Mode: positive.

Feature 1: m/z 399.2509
strong (>30%): 57.0702 [C4H9+] 101.0962 [C6H13O+] 199.0730 [C6H16O5P+] 299.1610 [C12H28O6P+ (loss of C6H12O)]
medium (5-30%): 55.0545 [C4H7+] 71.0855 [C5H11+] 83.0855 [C6H11+] 85.1012 [C6H13+] 89.0598 [C4H9O2+] 98.9842 [H4O4P+] 101.0595 [C5H9O2+] 140.0676 143.0103 [C2H8O5P+] 147.0658 [C6H11O4+]
[M+H]+ of C18H39O7P: Tri(butoxyethyl)phosphate, CCCCOCCOP(=O)(OCCOCCCC)OCCOCCCC, or an isomer much like it. Confidence 0.94. Elutes at 1.0 min.
Candidates for C18H39O7P [M+H]+, with the chance of each: Tri(butoxyethyl)phosphate, CCCCOCCOP(=O)(OCCOCCCC)OCCOCCCC 0.48; not listed 0.52

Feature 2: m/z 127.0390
strong (>30%): 127.0390 [precursor]
medium (5-30%): 81.0335 [C5H5O+ (loss of CH2O2)] 81.0699 82.0652 109.0284 [C6H5O2+ (loss of H2O)]
weak (<5%): 53.0389 [C4H5+ (loss of C2H2O3)] 71.0492 [C4H7O+ (loss of C2O2)] 83.0491 [C5H7O+ (loss of CO2)] 85.0284 [C4H5O2+ (loss of C2H2O)] 85.0648 99.0441 [C5H7O2+ (loss of CO)] 99.0806 100.0758 109.0647
Ion formula C6H7O3+; adduct and structure open. Confidence 1.00. Elutes at 1.1 min.

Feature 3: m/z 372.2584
strong (>30%): 89.0597 [C4H9O2+] 133.0859 [C6H13O3+] 327.2004 [C14H31O8+ (loss of C2H7N)]
medium (5-30%): 73.0286 [C3H5O2+] 90.9767 177.1120 [C8H17O4+ (loss of C8H21NO4)] 372.2598 [precursor]
weak (<5%): 109.1014 [C8H13+] 134.0883
Likely formula C16H34O8 ([M+NH4]+, ion C16H38NO8+). Confidence 0.96. Elutes at 1.1 min.
Candidates for C16H34O8 [M+NH4]+, with the chance of each: CCOCCOCCOCCOCCOCCOCCOCCO 0.30; not listed 0.70

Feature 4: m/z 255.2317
strong (>30%): 57.0701 [C4H9+ (loss of C12H22O2)] 69.0699 [C5H9+ (loss of C11H22O2)] 71.0856 [C5H11+ (loss of C11H20O2)] 81.0698 [C6H9+ (loss of C10H22O2)] 83.0855 [C6H11+ (loss of C10H20O2)] 95.0855 [C7H11+ (loss of C9H20O2)] 97.1012 [C7H13+ (loss of C9H18O2)] 109.1012 [C8H13+ (loss of C8H18O2)] 121.1012 [C9H13+ (loss of C7H18O2)] 135.1167 [C10H15+ (loss of C6H16O2)] 149.1324 213.9224 219.2110 [C16H27+ (loss of 2 H2O)] 237.1098
Likely formula C16H30O2 ([M+H]+, ion C16H31O2+). Confidence 0.75. Elutes at 1.2 min.

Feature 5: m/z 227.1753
strong (>30%): 100.1121 [C6H14N+ (loss of C6H9NO2)] 209.1650 [C12H21N2O+ (loss of H2O)] 227.1754 [precursor]
weak (<5%): 83.0855 [C6H11+ (loss of C6H12N2O2)]
Ion formula C12H23N2O2+; adduct and structure open. Confidence 1.00. Elutes at 1.2 min.

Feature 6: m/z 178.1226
strong (>30%): 119.0491 [C8H7O+ (loss of C3H9N)] 178.1225 [precursor]
medium (5-30%): 55.0182 [C3H3O+ (loss of C8H13N)] 58.0654 [C3H8N+ (loss of C8H8O)] 73.0284 91.0542 [C7H7+ (loss of C4H9NO)] 147.0440 155.9747 161.0597
weak (<5%): 88.0215 105.0697 [C8H9+ (loss of C3H7NO)] 133.0649 [C9H9O+ (loss of C2H7N)] 133.1013 [C10H13+ (loss of CH3NO)] 137.0599
Ion formula C11H16NO+; adduct and structure open. Confidence 0.94. Elutes at 1.2 min.
Candidates for C11H16NO [M]+, with the chance of each: trimethyl(phenacyl)azanium, C[N+](C)(C)CC(=O)c1ccccc1 0.33; not listed 0.67

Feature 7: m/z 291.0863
strong (>30%): 123.0440 [C7H7O2+ (loss of C8H8O4)] 139.0390 [C7H7O3+ (loss of C8H8O3)]
medium (5-30%): 147.0440 [C9H7O2+ (loss of C6H8O4)] 165.0546 [C9H9O3+ (loss of C6H6O3)] 207.0652 [C11H11O4+ (loss of C4H4O2)] 249.1575 291.0862 [precursor]
weak (<5%): 140.0423
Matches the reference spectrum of epicatechin. Formula C15H14O6, ion [M+H]+, structure c1(C2Oc3cc(O)cc(O)c3CC2O)ccc(O)c(O)c1. Could also be 3`,4,4`,5,7-Pentahydroxyflavan (Oc1cc(O)c2c(c1)OC(c1ccc(O)c(O)c1)CC2O). Elutes at 1.2 min.

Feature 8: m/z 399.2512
strong (>30%): 57.0702 [C4H9+] 83.0855 [C6H11+] 101.0962 [C6H13O+] 199.0729 [C6H16O5P+] 299.1623 [C12H28O6P+ (loss of C6H12O)]
medium (5-30%): 55.0545 [C4H7+] 71.0856 [C5H11+] 98.9839 [H4O4P+] 101.0598 [C5H9O2+] 129.0545 [C6H9O3+] 140.0682 143.0102 [C2H8O5P+] 147.0649 [C6H11O4+] 399.2455
[M+H]+ of C18H39O7P: Tri(butoxyethyl)phosphate, CCCCOCCOP(=O)(OCCOCCCC)OCCOCCCC, or an isomer much like it. Likely class: Organic phosphoric acids and derivatives. Confidence 0.93. Elutes at 1.3 min.
Candidates for C18H39O7P [M+H]+, with the chance of each: Tri(butoxyethyl)phosphate, CCCCOCCOP(=O)(OCCOCCCC)OCCOCCCC 0.47; not listed 0.53

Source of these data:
Source given for the study: built environment
Instrument: Q Exactive
Preparation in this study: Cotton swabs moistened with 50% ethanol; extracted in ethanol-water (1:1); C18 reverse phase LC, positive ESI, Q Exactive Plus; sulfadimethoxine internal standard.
Material: plastic surface swab
Setting: office building
Surface location: cafe counter
Extract: 50% ethanol
Method: C18 positive ESI Q Exactive Plus
Data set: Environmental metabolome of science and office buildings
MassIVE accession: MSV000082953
